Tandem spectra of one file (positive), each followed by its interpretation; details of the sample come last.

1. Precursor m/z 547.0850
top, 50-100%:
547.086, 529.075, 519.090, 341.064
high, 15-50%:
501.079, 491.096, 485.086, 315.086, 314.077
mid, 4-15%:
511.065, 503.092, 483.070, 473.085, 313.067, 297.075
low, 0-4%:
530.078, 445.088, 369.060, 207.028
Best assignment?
C28H19O12+; most likely C28H18O12 as [M+H]+. No structure assigned. Elutes at 2.5 min.
Candidates for C28H18O12 [M+H]+, with the chance of each: 0.21 CC1Cc2cc(O)c3c(c2C(=O)O1)C(=O)C(O)=C(C1=C(O)C(=O)c2c(c(O)cc4c2C(=O)OC(C)C4)C1=O)C3=O; 0.16 Bisnorxanthomegnin, CC1Cc2cc3c(c(O)c2C(=O)O1)C(O)=C(C1=C(O)c2c(cc4c(c2O)C(=O)OC(C)C4)C(=O)C1=O)C(=O)C3=O; 0.09 O=C1C=C(O)C(=C2C(=O)C(c3c(O)cc(O)c(-c4cc(O)cc(O)c4)c3O)=C2O)C(O)=C1c1cc(O)cc(O)c1; 0.54 something else
Annotated peaks: 297.075 C17H13O5+; 341.064 C18H13O7+; 473.085 C26H17O9+ loss of C2H2O3; 483.070 C27H15O9+ loss of CH2O2 + H2O; 485.086 C27H17O9+ loss of CH2O3; 491.096 C26H19O10+ loss of C2O2; 501.079 C27H17O10+ loss of CH2O2; 503.092 C27H19O10+ loss of CO2; 511.065 C28H15O10+ loss of 2 H2O; 519.090 C27H19O11+ loss of CO; 529.075 C28H17O11+ loss of H2O; 547.086 C28H19O12+ precursor

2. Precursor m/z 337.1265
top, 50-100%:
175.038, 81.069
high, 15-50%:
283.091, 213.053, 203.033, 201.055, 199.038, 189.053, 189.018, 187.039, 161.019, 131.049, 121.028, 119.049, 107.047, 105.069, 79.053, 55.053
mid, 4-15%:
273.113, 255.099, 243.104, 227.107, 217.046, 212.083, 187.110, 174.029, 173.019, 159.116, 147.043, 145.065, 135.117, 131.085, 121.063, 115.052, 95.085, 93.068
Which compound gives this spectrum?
C17H21O7+; most likely C17H20O7 as [M+H]+. No structure assigned. Elutes at 2.2 min.
Annotated peaks: 55.053 C4H7+; 79.053 C6H7+; 81.069 C6H9+; 93.068 C7H9+; 95.085 C7H11+; 105.069 C8H9+; 107.047 C7H7O+; 115.052 C9H7+; 119.049 C8H7O+; 121.028 C7H5O2+; 121.063 C8H9O+; 131.049 C9H7O+; 131.085 C10H11+; 135.117 C10H15+; 145.065 C10H9O+; 147.043 C9H7O2+; 159.116 C12H15+; 175.038 C10H7O3+; 187.039 C11H7O3+; 187.110 C13H15O+; 189.053 C11H9O3+; 201.055 C12H9O3+; 203.033 C11H7O4+; 227.107 C15H15O2+; 243.104 C15H15O3+ loss of C2H6O4; 255.099 C16H15O3+ loss of CH6O4; 273.113 C16H17O4+ loss of CH2O2 + H2O

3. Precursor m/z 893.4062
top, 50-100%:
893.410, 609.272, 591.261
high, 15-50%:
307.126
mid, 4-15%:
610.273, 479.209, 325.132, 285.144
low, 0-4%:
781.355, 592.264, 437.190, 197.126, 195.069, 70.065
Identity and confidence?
C39H62N6NaO16+; most likely C39H62N6O16 as [M+Na]+. No structure assigned. Elutes at 2.1 min.
Candidates for C39H62N6O16 [M+Na]+, with the chance of each: 0.22 CC(=O)NC(CCCN(O)C(=O)C=C(C)CCOC(=O)C(CCCN(O)C(=O)C=C(C)CCOC(=O)C(CCCN(O)C(=O)C=C(C)CCO)NC(C)=O)NC(C)=O)C(=O)O (in silico); 0.78 something else

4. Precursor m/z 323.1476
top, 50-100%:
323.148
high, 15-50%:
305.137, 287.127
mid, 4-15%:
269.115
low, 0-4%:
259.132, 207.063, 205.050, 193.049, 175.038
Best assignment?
C17H23O6+; most likely C17H22O6 as [M+H]+. No structure assigned. Elutes at 2.3 min.
Annotated peaks: 175.038 C10H7O3+; 193.049 C10H9O4+; 205.050 C11H9O4+; 259.132 C16H19O3+ loss of CH2O2 + H2O; 269.115 C17H17O3+ loss of 3 H2O; 287.127 C17H19O4+ loss of 2 H2O; 305.137 C17H21O5+ loss of H2O; 323.148 C17H23O6+ precursor

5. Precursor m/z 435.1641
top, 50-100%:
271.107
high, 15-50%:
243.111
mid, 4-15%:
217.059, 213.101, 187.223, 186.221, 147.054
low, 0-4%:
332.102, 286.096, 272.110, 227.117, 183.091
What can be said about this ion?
[M+H]+ of C23H22N4O5. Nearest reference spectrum Tryptoquivaline Q, CC1(C)NC2N(C1=O)c1ccccc1C2(O)CC(C(=O)O)n1cnc2ccccc2c1=O; the fit is partial, so an isomer is as likely. Class: Organoheterocyclic compounds / Diazanaphthalenes. Elutes at 2.4 min.
Annotated peaks: 147.054 C8H7N2O+; 213.101 C13H13N2O+; 217.059 C11H9N2O3+; 227.117 C14H15N2O+; 243.111 C14H15N2O2+; 271.107 C15H15N2O3+; 286.096 C18H12N3O+; 332.102 C19H14N3O3+

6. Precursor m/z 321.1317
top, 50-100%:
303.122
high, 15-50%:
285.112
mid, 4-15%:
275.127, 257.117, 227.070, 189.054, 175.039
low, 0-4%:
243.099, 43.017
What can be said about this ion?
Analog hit: Citrinin | CC1=c2c(C)c(O)c(C(=O)O)c(O)c2=COC1C | [M+H]+ | delta +70.0419 | +C4H6O. So [M+H]+ of C17H20O6. The scaffold is a hypothesis. Elutes at 2.2 min.
Annotated peaks: 175.039 C10H7O3+; 189.054 C11H9O3+; 257.117 C16H17O3+ loss of CH2O2 + H2O; 275.127 C16H19O4+ loss of CH2O2; 285.112 C17H17O4+ loss of 2 H2O; 303.122 C17H19O5+ loss of H2O

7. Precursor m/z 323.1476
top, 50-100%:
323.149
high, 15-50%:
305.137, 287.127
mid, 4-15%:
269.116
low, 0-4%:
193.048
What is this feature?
C17H23O6+; most likely C17H22O6 as [M+H]+. No structure assigned. Elutes at 2.2 min.
Annotated peaks: 269.116 C17H17O3+ loss of 3 H2O; 287.127 C17H19O4+ loss of 2 H2O; 305.137 C17H21O5+ loss of H2O; 323.149 C17H23O6+ precursor

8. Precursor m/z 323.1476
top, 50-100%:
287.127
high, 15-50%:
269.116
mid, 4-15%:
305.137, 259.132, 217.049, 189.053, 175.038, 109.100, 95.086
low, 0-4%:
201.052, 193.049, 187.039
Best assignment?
C17H23O6+; most likely C17H22O6 as [M+H]+. No structure assigned. Elutes at 2.3 min.
Annotated peaks: 95.086 C7H11+; 109.100 C8H13+; 175.038 C10H7O3+; 189.053 C11H9O3+; 259.132 C16H19O3+ loss of CH2O2 + H2O; 269.116 C17H17O3+ loss of 3 H2O; 287.127 C17H19O4+ loss of 2 H2O; 305.137 C17H21O5+ loss of H2O

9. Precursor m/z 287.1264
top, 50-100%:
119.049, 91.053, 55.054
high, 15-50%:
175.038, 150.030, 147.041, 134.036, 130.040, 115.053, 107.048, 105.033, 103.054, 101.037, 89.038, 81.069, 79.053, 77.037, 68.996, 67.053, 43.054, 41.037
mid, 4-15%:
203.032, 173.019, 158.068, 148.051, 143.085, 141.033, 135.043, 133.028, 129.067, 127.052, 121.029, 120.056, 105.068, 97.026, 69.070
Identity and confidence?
The ion is C17H19O4+. Elutes at 2.1 min.
Annotated peaks: 41.037 C3H5+; 43.054 C3H7+; 55.054 C4H7+; 67.053 C5H7+; 68.996 C3HO2+; 69.070 C5H9+; 77.037 C6H5+; 79.053 C6H7+; 81.069 C6H9+; 89.038 C7H5+; 91.053 C7H7+; 101.037 C8H5+; 103.054 C8H7+; 105.033 C7H5O+; 105.068 C8H9+; 107.048 C7H7O+; 115.053 C9H7+; 119.049 C8H7O+; 121.029 C7H5O2+; 127.052 C10H7+; 133.028 C8H5O2+; 135.043 C8H7O2+; 143.085 C11H11+; 175.038 C10H7O3+; 203.032 C11H7O4+ loss of C6H12

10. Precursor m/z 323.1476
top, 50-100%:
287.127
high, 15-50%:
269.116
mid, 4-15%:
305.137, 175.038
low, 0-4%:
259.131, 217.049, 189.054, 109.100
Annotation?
C17H23O6+; most likely C17H22O6 as [M+H]+. No structure assigned. Elutes at 2.2 min.
Annotated peaks: 175.038 C10H7O3+; 269.116 C17H17O3+ loss of 3 H2O; 287.127 C17H19O4+ loss of 2 H2O; 305.137 C17H21O5+ loss of H2O

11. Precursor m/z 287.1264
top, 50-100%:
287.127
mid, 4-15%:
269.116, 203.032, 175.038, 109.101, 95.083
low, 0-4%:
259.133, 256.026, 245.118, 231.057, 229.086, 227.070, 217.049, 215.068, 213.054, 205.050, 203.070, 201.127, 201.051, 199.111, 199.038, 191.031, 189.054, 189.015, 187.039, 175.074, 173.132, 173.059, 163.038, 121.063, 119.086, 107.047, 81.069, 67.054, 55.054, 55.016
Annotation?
The ion is C17H19O4+. Elutes at 2.1 min.
Annotated peaks: 55.016 C3H3O+; 55.054 C4H7+; 67.054 C5H7+; 81.069 C6H9+; 95.083 C7H11+; 107.047 C7H7O+; 109.101 C8H13+; 119.086 C9H11+; 121.063 C8H9O+; 163.038 C9H7O3+; 173.059 C11H9O2+; 173.132 C13H17+; 175.038 C10H7O3+; 175.074 C11H11O2+; 187.039 C11H7O3+; 189.054 C11H9O3+ loss of C6H10O; 199.038 C12H7O3+ loss of C5H12O; 199.111 C14H15O+ loss of C3H4O3; 201.127 C14H17O+ loss of C3H2O3; 203.032 C11H7O4+ loss of C6H12; 203.070 C12H11O3+ loss of C5H8O; 205.050 C11H9O4+ loss of C6H10; 213.054 C13H9O3+ loss of C4H10O; 215.068 C13H11O3+ loss of C4H8O; 217.049 C12H9O4+ loss of C5H10; 227.070 C14H11O3+ loss of C3H8O; 229.086 C14H13O3+ loss of C3H6O; 245.118 C15H17O3+ loss of C2H2O; 259.133 C16H19O3+ loss of CO; 269.116 C17H17O3+ loss of H2O; 287.127 C17H19O4+ precursor

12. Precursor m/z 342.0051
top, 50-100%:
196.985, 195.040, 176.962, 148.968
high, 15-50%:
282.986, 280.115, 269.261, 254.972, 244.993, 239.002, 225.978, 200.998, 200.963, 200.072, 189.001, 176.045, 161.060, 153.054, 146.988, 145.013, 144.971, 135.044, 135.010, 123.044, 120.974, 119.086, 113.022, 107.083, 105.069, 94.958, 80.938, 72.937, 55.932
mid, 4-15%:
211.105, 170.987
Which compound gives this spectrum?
No annotation. Elutes at 2.0 min.

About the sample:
Organism or sample type: Penicillium atrosanguineum
Instrument: 6545 Q-TOF LC/MS
Extract: methanol 1:1
Time: 11 days
Strain: 34669
Medium: YES
Genotype: wild type
Dataset: Phoenicin switch: Penicillium atrosanguineum on various growth media dataset 2
